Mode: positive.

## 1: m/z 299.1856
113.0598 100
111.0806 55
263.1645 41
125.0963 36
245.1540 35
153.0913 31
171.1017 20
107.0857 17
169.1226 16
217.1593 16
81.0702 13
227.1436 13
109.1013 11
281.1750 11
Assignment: The ion is C16H27O5+. RT 6.1 min.
Peak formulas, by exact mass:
281.1750 = C16H25O4+ (loss of H2O)
263.1645 = C16H23O3+ (loss of 2 H2O)
245.1540 = C16H21O2+ (loss of 3 H2O)
227.1436 = C16H19O+ (loss of H8O4)
217.1593 = C15H21O+ (loss of CH6O4)
171.1017 = C9H15O3+
169.1226 = C10H17O2+
153.0913 = C9H13O2+
125.0963 = C8H13O+
113.0598 = C6H9O2+
111.0806 = C7H11O+
109.1013 = C8H13+
107.0857 = C8H11+
81.0702 = C6H9+

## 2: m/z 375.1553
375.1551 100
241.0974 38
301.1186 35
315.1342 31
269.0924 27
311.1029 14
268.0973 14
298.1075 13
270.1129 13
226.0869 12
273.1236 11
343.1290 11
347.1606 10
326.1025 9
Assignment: Likely formula C19H22N2O6 ([M+H]+, ion C19H23N2O6+). RT 6.1 min.
Peak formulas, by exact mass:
375.1551 = C19H23N2O6+ precursor
347.1606 = C18H23N2O5+ (loss of CO)
343.1290 = C18H19N2O5+ (loss of CH4O)
326.1025 = C18H16NO5+ (loss of CH7NO)
315.1342 = C17H19N2O4+ (loss of C2H4O2)
311.1029 = C17H15N2O4+ (loss of C2H8O2)
301.1186 = C16H17N2O4+ (loss of C3H6O2)
298.1075 = C17H16NO4+ (loss of C2H7NO2)
273.1236 = C15H17N2O3+
270.1129 = C16H16NO3+
269.0924 = C15H13N2O3+
268.0973 = C16H14NO3+
241.0974 = C14H13N2O2+
226.0869 = C14H12NO2+

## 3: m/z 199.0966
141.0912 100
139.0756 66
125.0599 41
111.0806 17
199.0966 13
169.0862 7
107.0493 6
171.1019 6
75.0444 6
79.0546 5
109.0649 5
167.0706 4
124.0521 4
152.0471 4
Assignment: The ion is C10H15O4+. RT 6.1 min.
Peak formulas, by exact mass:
199.0966 = C10H15O4+ precursor
171.1019 = C9H15O3+ (loss of CO)
169.0862 = C9H13O3+ (loss of CH2O)
167.0706 = C9H11O3+ (loss of CH4O)
141.0912 = C8H13O2+ (loss of C2H2O2)
139.0756 = C8H11O2+ (loss of C2H4O2)
125.0599 = C7H9O2+ (loss of C3H6O2)
111.0806 = C7H11O+ (loss of C3H4O3)
109.0649 = C7H9O+ (loss of C3H6O3)
107.0493 = C7H7O+ (loss of C3H8O3)
79.0546 = C6H7+
75.0444 = C3H7O2+

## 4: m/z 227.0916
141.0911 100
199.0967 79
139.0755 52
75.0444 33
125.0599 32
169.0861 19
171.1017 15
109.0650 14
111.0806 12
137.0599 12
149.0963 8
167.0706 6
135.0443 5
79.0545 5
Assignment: The ion is C11H15O5+. RT 6.1 min.
Peak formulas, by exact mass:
199.0967 = C10H15O4+ (loss of CO)
171.1017 = C9H15O3+ (loss of C2O2)
169.0861 = C9H13O3+ (loss of C2H2O2)
167.0706 = C9H11O3+ (loss of C2H4O2)
149.0963 = C10H13O+ (loss of CH2O4)
141.0911 = C8H13O2+ (loss of C3H2O3)
139.0755 = C8H11O2+ (loss of C3H4O3)
137.0599 = C8H9O2+ (loss of C3H6O3)
135.0443 = C8H7O2+ (loss of C3H8O3)
125.0599 = C7H9O2+
111.0806 = C7H11O+
109.0650 = C7H9O+
79.0545 = C6H7+
75.0444 = C3H7O2+

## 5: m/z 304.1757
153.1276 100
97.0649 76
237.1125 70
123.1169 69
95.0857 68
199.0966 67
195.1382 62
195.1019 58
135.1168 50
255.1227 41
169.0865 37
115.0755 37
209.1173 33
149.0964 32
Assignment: The ion is C14H26NO6+. RT 6.1 min.
Peak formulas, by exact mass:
255.1227 = C13H19O5+ (loss of CH7NO)
237.1125 = C13H17O4+ (loss of CH9NO2)
209.1173 = C12H17O3+ (loss of C2H9NO3)
199.0966 = C10H15O4+
195.1382 = C12H19O2+
195.1019 = C11H15O3+
169.0865 = C9H13O3+
153.1276 = C10H17O+
149.0964 = C10H13O+
135.1168 = C10H15+
123.1169 = C9H15+
115.0755 = C6H11O2+
97.0649 = C6H9O+
95.0857 = C7H11+

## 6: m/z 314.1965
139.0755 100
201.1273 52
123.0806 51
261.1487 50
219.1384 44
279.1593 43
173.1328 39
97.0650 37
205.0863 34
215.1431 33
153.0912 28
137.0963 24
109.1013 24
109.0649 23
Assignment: Likely formula C16H24O5 ([M+NH4]+, ion C16H28NO5+). RT 6.2 min.
Peak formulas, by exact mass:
279.1593 = C16H23O4+ (loss of H2O + NH3)
261.1487 = C16H21O3+ (loss of 2 H2O + NH3)
219.1384 = C14H19O2+ (loss of C2H9NO3)
215.1431 = C15H19O+ (loss of CH9NO4)
201.1273 = C14H17O+
173.1328 = C13H17+
153.0912 = C9H13O2+
139.0755 = C8H11O2+
137.0963 = C9H13O+
109.1013 = C8H13+
109.0649 = C7H9O+
97.0650 = C6H9O+

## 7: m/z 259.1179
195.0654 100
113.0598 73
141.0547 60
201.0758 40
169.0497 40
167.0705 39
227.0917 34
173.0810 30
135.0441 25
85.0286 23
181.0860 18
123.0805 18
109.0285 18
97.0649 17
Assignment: The ion is C12H19O6+. RT 6.2 min.
Peak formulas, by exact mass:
227.0917 = C11H15O5+ (loss of CH4O)
201.0758 = C9H13O5+ (loss of C3H6O)
195.0654 = C10H11O4+ (loss of C2H8O2)
181.0860 = C10H13O3+ (loss of C2H6O3)
173.0810 = C8H13O4+ (loss of C4H6O2)
169.0497 = C8H9O4+ (loss of C4H10O2)
167.0705 = C9H11O3+ (loss of C3H8O3)
141.0547 = C7H9O3+
135.0441 = C8H7O2+
113.0598 = C6H9O2+
109.0285 = C6H5O2+
97.0649 = C6H9O+
85.0286 = C4H5O2+

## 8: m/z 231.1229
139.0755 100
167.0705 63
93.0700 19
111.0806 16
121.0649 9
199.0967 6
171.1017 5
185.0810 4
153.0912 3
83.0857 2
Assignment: Likely formula C11H18O5 ([M+H]+, ion C11H19O5+). RT 6.2 min.
Peak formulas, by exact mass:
199.0967 = C10H15O4+ (loss of CH4O)
171.1017 = C9H15O3+ (loss of C2H4O2)
167.0705 = C9H11O3+ (loss of C2H8O2)
139.0755 = C8H11O2+ (loss of C3H8O3)
121.0649 = C8H9O+
111.0806 = C7H11O+
93.0700 = C7H9+
Candidates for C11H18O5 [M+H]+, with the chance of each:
dimethyl 4-oxononanedioate, COC(=O)CCCCC(=O)CCC(=O)OC: 18%
something else: 82%

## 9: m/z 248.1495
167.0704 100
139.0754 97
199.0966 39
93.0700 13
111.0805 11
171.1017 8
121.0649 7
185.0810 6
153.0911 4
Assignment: Likely formula C11H18O5 ([M+NH4]+, ion C11H22NO5+). Likely class: Keto acids and derivatives. RT 6.2 min.
Peak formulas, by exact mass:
199.0966 = C10H15O4+ (loss of CH7NO)
185.0810 = C9H13O4+ (loss of C2H9NO)
171.1017 = C9H15O3+ (loss of C2H7NO2)
167.0704 = C9H11O3+ (loss of C2H11NO2)
139.0754 = C8H11O2+
121.0649 = C8H9O+
111.0805 = C7H11O+
93.0700 = C7H9+

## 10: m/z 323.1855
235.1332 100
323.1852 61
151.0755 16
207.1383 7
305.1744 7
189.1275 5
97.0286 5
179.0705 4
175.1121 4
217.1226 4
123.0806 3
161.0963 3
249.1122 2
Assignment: The ion is C18H27O5+. RT 6.2 min.
Peak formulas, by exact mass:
323.1852 = C18H27O5+ precursor
305.1744 = C18H25O4+ (loss of H2O)
235.1332 = C14H19O3+ (loss of C4H8O2)
217.1226 = C14H17O2+
207.1383 = C13H19O2+
189.1275 = C13H17O+
179.0705 = C10H11O3+
175.1121 = C12H15O+
151.0755 = C9H11O2+
97.0286 = C5H5O2+

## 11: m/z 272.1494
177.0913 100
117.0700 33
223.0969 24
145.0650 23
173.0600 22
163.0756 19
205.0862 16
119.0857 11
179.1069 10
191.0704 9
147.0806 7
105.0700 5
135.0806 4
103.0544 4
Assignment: The ion is C13H22NO5+. RT 6.2 min.
Peak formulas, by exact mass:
223.0969 = C12H15O4+ (loss of CH7NO)
205.0862 = C12H13O3+ (loss of CH9NO2)
191.0704 = C11H11O3+ (loss of C2H11NO2)
179.1069 = C11H15O2+ (loss of C2H7NO3)
177.0913 = C11H13O2+ (loss of C2H9NO3)
173.0600 = C11H9O2+ (loss of C2H13NO3)
163.0756 = C10H11O2+
147.0806 = C10H11O+
145.0650 = C10H9O+
119.0857 = C9H11+
117.0700 = C9H9+
105.0700 = C8H9+

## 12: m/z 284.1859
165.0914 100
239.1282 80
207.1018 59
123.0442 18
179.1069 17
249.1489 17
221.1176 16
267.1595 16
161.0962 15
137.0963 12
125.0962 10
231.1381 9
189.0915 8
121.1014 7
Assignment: The ion is C15H26NO4+. RT 6.2 min.
Peak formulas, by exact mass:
267.1595 = C15H23O4+ (loss of NH3)
249.1489 = C15H21O3+ (loss of H2O + NH3)
239.1282 = C13H19O4+ (loss of C2H7N)
231.1381 = C15H19O2+ (loss of 2 H2O + NH3)
221.1176 = C13H17O3+ (loss of C2H9NO)
207.1018 = C12H15O3+ (loss of C3H11NO)
189.0915 = C12H13O2+ (loss of C3H13NO2)
179.1069 = C11H15O2+
165.0914 = C10H13O2+
137.0963 = C9H13O+
125.0962 = C8H13O+
123.0442 = C7H7O2+

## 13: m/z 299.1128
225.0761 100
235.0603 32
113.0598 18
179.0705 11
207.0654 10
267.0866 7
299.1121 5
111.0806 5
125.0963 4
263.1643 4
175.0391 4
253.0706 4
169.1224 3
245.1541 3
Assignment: Likely formula C14H18O7 ([M+H]+, ion C14H19O7+). RT 6.2 min.
Peak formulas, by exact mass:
299.1121 = C14H19O7+ precursor
267.0866 = C13H15O6+ (loss of CH4O)
235.0603 = C12H11O5+ (loss of C2H8O2)
225.0761 = C11H13O5+ (loss of C3H6O2)
207.0654 = C11H11O4+ (loss of C3H8O3)
179.0705 = C10H11O3+
125.0963 = C8H13O+
113.0598 = C6H9O2+
111.0806 = C7H11O+

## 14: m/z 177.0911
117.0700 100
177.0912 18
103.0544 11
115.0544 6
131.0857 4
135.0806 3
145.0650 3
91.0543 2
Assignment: Tentative composition C11H13O2+. May be an in-source fragment. RT 6.3 min.
Peak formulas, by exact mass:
177.0912 = C11H13O2+ precursor
131.0857 = C10H11+ (loss of CH2O2)
117.0700 = C9H9+ (loss of C2H4O2)
115.0544 = C9H7+ (loss of C2H6O2)
103.0544 = C8H7+ (loss of C3H6O2)

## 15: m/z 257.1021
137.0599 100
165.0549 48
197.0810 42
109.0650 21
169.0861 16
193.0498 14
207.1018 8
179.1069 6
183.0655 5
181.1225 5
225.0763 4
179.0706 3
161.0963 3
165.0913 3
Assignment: The ion is C12H17O6+. RT 6.3 min.
Peak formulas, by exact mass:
225.0763 = C11H13O5+ (loss of CH4O)
197.0810 = C10H13O4+ (loss of C2H4O2)
193.0498 = C10H9O4+ (loss of C2H8O2)
183.0655 = C9H11O4+ (loss of C3H6O2)
179.1069 = C11H15O2+ (loss of CH2O4)
169.0861 = C9H13O3+ (loss of C3H4O3)
165.0549 = C9H9O3+ (loss of C3H8O3)
137.0599 = C8H9O2+
109.0650 = C7H9O+

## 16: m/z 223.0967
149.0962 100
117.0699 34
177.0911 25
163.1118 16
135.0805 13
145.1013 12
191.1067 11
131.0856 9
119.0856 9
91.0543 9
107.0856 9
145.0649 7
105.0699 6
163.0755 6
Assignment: The ion is C12H15O4+. RT 6.3 min.
Peak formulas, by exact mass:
177.0911 = C11H13O2+ (loss of CH2O2)
163.0755 = C10H11O2+ (loss of C2H4O2)
149.0962 = C10H13O+ (loss of C2H2O3)
145.1013 = C11H13+ (loss of CH2O4)
145.0649 = C10H9O+ (loss of C2H6O3)
135.0805 = C9H11O+ (loss of C3H4O3)
131.0856 = C10H11+ (loss of C2H4O4)
119.0856 = C9H11+
117.0699 = C9H9+
107.0856 = C8H11+
105.0699 = C8H9+
91.0543 = C7H7+

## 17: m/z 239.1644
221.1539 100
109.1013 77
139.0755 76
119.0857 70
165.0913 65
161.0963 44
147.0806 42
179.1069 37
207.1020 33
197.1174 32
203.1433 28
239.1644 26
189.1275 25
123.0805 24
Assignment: Likely formula C14H22O3 ([M+H]+, ion C14H23O3+). RT 6.3 min.
Peak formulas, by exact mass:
239.1644 = C14H23O3+ precursor
221.1539 = C14H21O2+ (loss of H2O)
203.1433 = C14H19O+ (loss of 2 H2O)
197.1174 = C11H17O3+ (loss of C3H6)
189.1275 = C13H17O+ (loss of CH6O2)
179.1069 = C11H15O2+ (loss of C3H8O)
165.0913 = C10H13O2+ (loss of C4H10O)
161.0963 = C11H13O+ (loss of C3H10O2)
139.0755 = C8H11O2+
119.0857 = C9H11+
109.1013 = C8H13+

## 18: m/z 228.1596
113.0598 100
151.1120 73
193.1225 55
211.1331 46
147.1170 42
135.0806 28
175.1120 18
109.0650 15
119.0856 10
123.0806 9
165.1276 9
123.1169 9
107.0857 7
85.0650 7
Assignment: The ion is C12H22NO3+. RT 6.3 min.
Peak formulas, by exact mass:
211.1331 = C12H19O3+ (loss of NH3)
193.1225 = C12H17O2+ (loss of H2O + NH3)
175.1120 = C12H15O+ (loss of 2 H2O + NH3)
165.1276 = C11H17O+ (loss of CH5NO2)
151.1120 = C10H15O+ (loss of C2H7NO2)
147.1170 = C11H15+ (loss of CH7NO3)
135.0806 = C9H11O+ (loss of C3H11NO2)
123.1169 = C9H15+
119.0856 = C9H11+
113.0598 = C6H9O2+
109.0650 = C7H9O+
107.0857 = C8H11+
85.0650 = C5H9O+

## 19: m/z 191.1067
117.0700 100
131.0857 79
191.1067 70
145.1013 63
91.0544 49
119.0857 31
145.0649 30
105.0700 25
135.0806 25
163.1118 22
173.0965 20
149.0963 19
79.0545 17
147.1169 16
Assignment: The ion is C12H15O2+. RT 6.4 min.
Peak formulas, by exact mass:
191.1067 = C12H15O2+ precursor
173.0965 = C12H13O+ (loss of H2O)
163.1118 = C11H15O+ (loss of CO)
149.0963 = C10H13O+ (loss of C2H2O)
147.1169 = C11H15+ (loss of CO2)
145.1013 = C11H13+ (loss of CH2O2)
145.0649 = C10H9O+ (loss of C2H6O)
135.0806 = C9H11O+ (loss of C3H4O)
131.0857 = C10H11+ (loss of C2H4O2)
119.0857 = C9H11+ (loss of C3H4O2)
117.0700 = C9H9+ (loss of C3H6O2)
105.0700 = C8H9+ (loss of C4H6O2)
91.0544 = C7H7+
79.0545 = C6H7+

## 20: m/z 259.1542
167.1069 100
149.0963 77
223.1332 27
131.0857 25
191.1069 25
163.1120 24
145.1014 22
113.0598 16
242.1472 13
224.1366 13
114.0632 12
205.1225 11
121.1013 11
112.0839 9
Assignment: Likely formula C13H22O5 ([M+H]+, ion C13H23O5+). Likely class: Fatty Acyls. RT 6.4 min.
Peak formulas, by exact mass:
223.1332 = C13H19O3+ (loss of 2 H2O)
205.1225 = C13H17O2+ (loss of 3 H2O)
191.1069 = C12H15O2+ (loss of CH8O3)
167.1069 = C10H15O2+ (loss of C3H8O3)
163.1120 = C11H15O+ (loss of C2H8O4)
149.0963 = C10H13O+
145.1014 = C11H13+
131.0857 = C10H11+
113.0598 = C6H9O2+

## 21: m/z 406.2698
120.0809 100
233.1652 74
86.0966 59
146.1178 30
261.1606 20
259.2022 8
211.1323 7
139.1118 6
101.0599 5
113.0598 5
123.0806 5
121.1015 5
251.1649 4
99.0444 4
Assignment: Likely formula C22H35N3O4 ([M+H]+, ion C22H36N3O4+). Likely class: Polypeptides. RT 6.4 min.
Peak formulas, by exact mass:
261.1606 = C15H21N2O2+
259.2022 = C13H27N2O3+
251.1649 = C15H23O3+
233.1652 = C14H21N2O+
211.1323 = C12H19O3+
146.1178 = C7H16NO2+
139.1118 = C9H15O+
120.0809 = C8H10N+
113.0598 = C6H9O2+
101.0599 = C5H9O2+
99.0444 = C5H7O2+
86.0966 = C5H12N+

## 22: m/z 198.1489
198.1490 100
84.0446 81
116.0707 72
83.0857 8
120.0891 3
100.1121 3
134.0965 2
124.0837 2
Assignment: The ion is C11H20NO2+. RT 6.4 min.
Peak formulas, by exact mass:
198.1490 = C11H20NO2+ precursor
116.0707 = C5H10NO2+ (loss of C6H10)
84.0446 = C4H6NO+
83.0857 = C6H11+

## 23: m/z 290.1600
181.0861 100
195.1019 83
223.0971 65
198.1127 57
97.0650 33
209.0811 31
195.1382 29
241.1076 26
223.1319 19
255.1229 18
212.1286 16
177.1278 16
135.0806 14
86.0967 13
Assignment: The ion is C13H24NO6+. RT 6.4 min.
Peak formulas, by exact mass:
255.1229 = C13H19O5+ (loss of H2O + NH3)
241.1076 = C12H17O5+ (loss of CH7NO)
223.0971 = C12H15O4+ (loss of CH9NO2)
212.1286 = C11H18NO3+ (loss of C2H6O3)
209.0811 = C11H13O4+ (loss of C2H11NO2)
198.1127 = C10H16NO3+ (loss of C3H8O3)
195.1382 = C12H19O2+ (loss of CH5NO4)
195.1019 = C11H15O3+ (loss of C2H9NO3)
181.0861 = C10H13O3+
177.1278 = C12H17O+
135.0806 = C9H11O+
97.0650 = C6H9O+

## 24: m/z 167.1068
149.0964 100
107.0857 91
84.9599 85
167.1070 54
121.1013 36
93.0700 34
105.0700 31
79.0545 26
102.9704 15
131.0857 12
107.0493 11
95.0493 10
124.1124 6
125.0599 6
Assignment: The ion is C10H15O2+. RT 6.5 min.
Peak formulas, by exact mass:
167.1070 = C10H15O2+ precursor
149.0964 = C10H13O+ (loss of H2O)
131.0857 = C10H11+ (loss of 2 H2O)
125.0599 = C7H9O2+ (loss of C3H6)
107.0857 = C8H11+ (loss of C2H4O2)
107.0493 = C7H7O+ (loss of C3H8O)
105.0700 = C8H9+ (loss of C2H6O2)
95.0493 = C6H7O+ (loss of C4H8O)
93.0700 = C7H9+ (loss of C3H6O2)
79.0545 = C6H7+ (loss of C4H8O2)

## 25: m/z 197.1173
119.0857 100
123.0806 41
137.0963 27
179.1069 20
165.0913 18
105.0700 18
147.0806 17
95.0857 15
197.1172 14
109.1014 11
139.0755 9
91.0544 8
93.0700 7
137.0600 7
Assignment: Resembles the [M+H]+ spectrum of Methyl jasmonate (CCC=CCC1C(=O)CCC1CC(=O)OC, m/z 225.1485); the precursor differs by -C2H4. Likely C11H16O3, observed as [M+H]+. The formula is firmer than the structure. RT 6.5 min.
Peak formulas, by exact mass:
197.1172 = C11H17O3+ precursor
179.1069 = C11H15O2+ (loss of H2O)
165.0913 = C10H13O2+ (loss of CH4O)
147.0806 = C10H11O+ (loss of CH6O2)
137.0963 = C9H13O+ (loss of C2H4O2)
137.0600 = C8H9O2+ (loss of C3H8O)
119.0857 = C9H11+ (loss of C2H6O3)
109.1014 = C8H13+ (loss of C3H4O3)
105.0700 = C8H9+ (loss of C3H8O3)
95.0857 = C7H11+
93.0700 = C7H9+
91.0544 = C7H7+

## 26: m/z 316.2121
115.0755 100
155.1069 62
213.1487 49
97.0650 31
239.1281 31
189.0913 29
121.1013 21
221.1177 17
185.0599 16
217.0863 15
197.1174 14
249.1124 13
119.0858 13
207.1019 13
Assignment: Likely formula C16H26O5 ([M+NH4]+, ion C16H30NO5+). RT 6.5 min.
Peak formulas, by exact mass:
239.1281 = C13H19O4+ (loss of C3H11NO)
221.1177 = C13H17O3+ (loss of C3H13NO2)
213.1487 = C12H21O3+
197.1174 = C11H17O3+
155.1069 = C9H15O2+
119.0858 = C9H11+
115.0755 = C6H11O2+
97.0650 = C6H9O+

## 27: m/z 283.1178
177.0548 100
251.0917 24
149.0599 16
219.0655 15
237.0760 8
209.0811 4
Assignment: The ion is C14H19O6+. RT 6.5 min.
Peak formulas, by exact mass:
251.0917 = C13H15O5+ (loss of CH4O)
237.0760 = C12H13O5+ (loss of C2H6O)
219.0655 = C12H11O4+ (loss of C2H8O2)
177.0548 = C10H9O3+
149.0599 = C9H9O2+

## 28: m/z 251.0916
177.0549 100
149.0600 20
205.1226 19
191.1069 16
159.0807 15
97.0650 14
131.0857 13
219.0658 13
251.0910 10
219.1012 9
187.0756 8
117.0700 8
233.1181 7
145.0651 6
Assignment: The ion is C13H15O5+. RT 6.5 min.
Peak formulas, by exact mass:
251.0910 = C13H15O5+ precursor
219.0658 = C12H11O4+ (loss of CH4O)
187.0756 = C12H11O2+ (loss of CH2O2 + H2O)
177.0549 = C10H9O3+ (loss of C3H6O2)
159.0807 = C11H11O+ (loss of C2H4O4)
149.0600 = C9H9O2+
145.0651 = C10H9O+
131.0857 = C10H11+
117.0700 = C9H9+
97.0650 = C6H9O+

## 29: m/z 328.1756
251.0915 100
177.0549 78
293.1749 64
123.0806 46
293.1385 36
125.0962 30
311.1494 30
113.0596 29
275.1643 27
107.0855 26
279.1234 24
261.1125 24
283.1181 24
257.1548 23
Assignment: Likely formula C16H22O6 ([M+NH4]+, ion C16H26NO6+). RT 6.6 min.
Peak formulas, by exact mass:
311.1494 = C16H23O6+ (loss of NH3)
293.1385 = C16H21O5+ (loss of H2O + NH3)
283.1181 = C14H19O6+ (loss of C2H7N)
279.1234 = C15H19O5+ (loss of CH7NO)
261.1125 = C15H17O4+ (loss of CH9NO2)
251.0915 = C13H15O5+ (loss of C3H11NO)
177.0549 = C10H9O3+
125.0962 = C8H13O+
113.0596 = C6H9O2+
107.0855 = C8H11+

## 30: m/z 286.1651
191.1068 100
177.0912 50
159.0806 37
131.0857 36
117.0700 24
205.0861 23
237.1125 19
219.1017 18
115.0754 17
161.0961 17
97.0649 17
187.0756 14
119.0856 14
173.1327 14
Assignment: Likely formula C14H20O5 ([M+NH4]+, ion C14H24NO5+). RT 6.6 min.
Peak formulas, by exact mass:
237.1125 = C13H17O4+ (loss of CH7NO)
219.1017 = C13H15O3+ (loss of CH9NO2)
205.0861 = C12H13O3+ (loss of C2H11NO2)
191.1068 = C12H15O2+ (loss of C2H9NO3)
187.0756 = C12H11O2+ (loss of C2H13NO3)
177.0912 = C11H13O2+
173.1327 = C13H17+
161.0961 = C11H13O+
159.0806 = C11H11O+
131.0857 = C10H11+
119.0856 = C9H11+
117.0700 = C9H9+
115.0754 = C6H11O2+
97.0649 = C6H9O+

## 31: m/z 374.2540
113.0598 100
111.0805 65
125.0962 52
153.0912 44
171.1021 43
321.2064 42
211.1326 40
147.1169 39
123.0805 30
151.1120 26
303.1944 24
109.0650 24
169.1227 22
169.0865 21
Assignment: Likely formula C19H32O6 ([M+NH4]+, ion C19H36NO6+). RT 6.6 min.
Peak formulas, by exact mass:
321.2064 = C19H29O4+ (loss of 2 H2O + NH3)
211.1326 = C12H19O3+
171.1021 = C9H15O3+
169.1227 = C10H17O2+
169.0865 = C9H13O3+
153.0912 = C9H13O2+
151.1120 = C10H15O+
147.1169 = C11H15+
125.0962 = C8H13O+
113.0598 = C6H9O2+
111.0805 = C7H11O+
109.0650 = C7H9O+

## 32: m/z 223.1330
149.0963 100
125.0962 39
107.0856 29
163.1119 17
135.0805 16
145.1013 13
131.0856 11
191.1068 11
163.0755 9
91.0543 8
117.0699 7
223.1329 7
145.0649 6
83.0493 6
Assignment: The ion is C13H19O3+. RT 6.6 min.
Peak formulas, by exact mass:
223.1329 = C13H19O3+ precursor
191.1068 = C12H15O2+ (loss of CH4O)
163.1119 = C11H15O+ (loss of C2H4O2)
163.0755 = C10H11O2+ (loss of C3H8O)
149.0963 = C10H13O+ (loss of C3H6O2)
145.1013 = C11H13+ (loss of C2H6O3)
145.0649 = C10H9O+ (loss of C3H10O2)
135.0805 = C9H11O+ (loss of C4H8O2)
131.0856 = C10H11+ (loss of C3H8O3)
125.0962 = C8H13O+ (loss of C5H6O2)
117.0699 = C9H9+
107.0856 = C8H11+
91.0543 = C7H7+
83.0493 = C5H7O+

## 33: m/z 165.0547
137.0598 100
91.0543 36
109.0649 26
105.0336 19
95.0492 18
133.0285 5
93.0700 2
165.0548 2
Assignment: The ion is C9H9O3+. RT 6.6 min.
Peak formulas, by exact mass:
165.0548 = C9H9O3+ precursor
137.0598 = C8H9O2+ (loss of CO)
133.0285 = C8H5O2+ (loss of CH4O)
109.0649 = C7H9O+ (loss of C2O2)
105.0336 = C7H5O+ (loss of C2H4O2)
95.0492 = C6H7O+ (loss of C3H2O2)
91.0543 = C7H7+ (loss of C2H2O3)

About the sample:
Organism: Pseudo-nitzschia cuspidata
Acquired on: Q Exactive
Sample: method: Q Exactive; treatment: jasmonic acid
Title: 220420 PcuspJA EnvMetabOrbi
Tags: Ocean
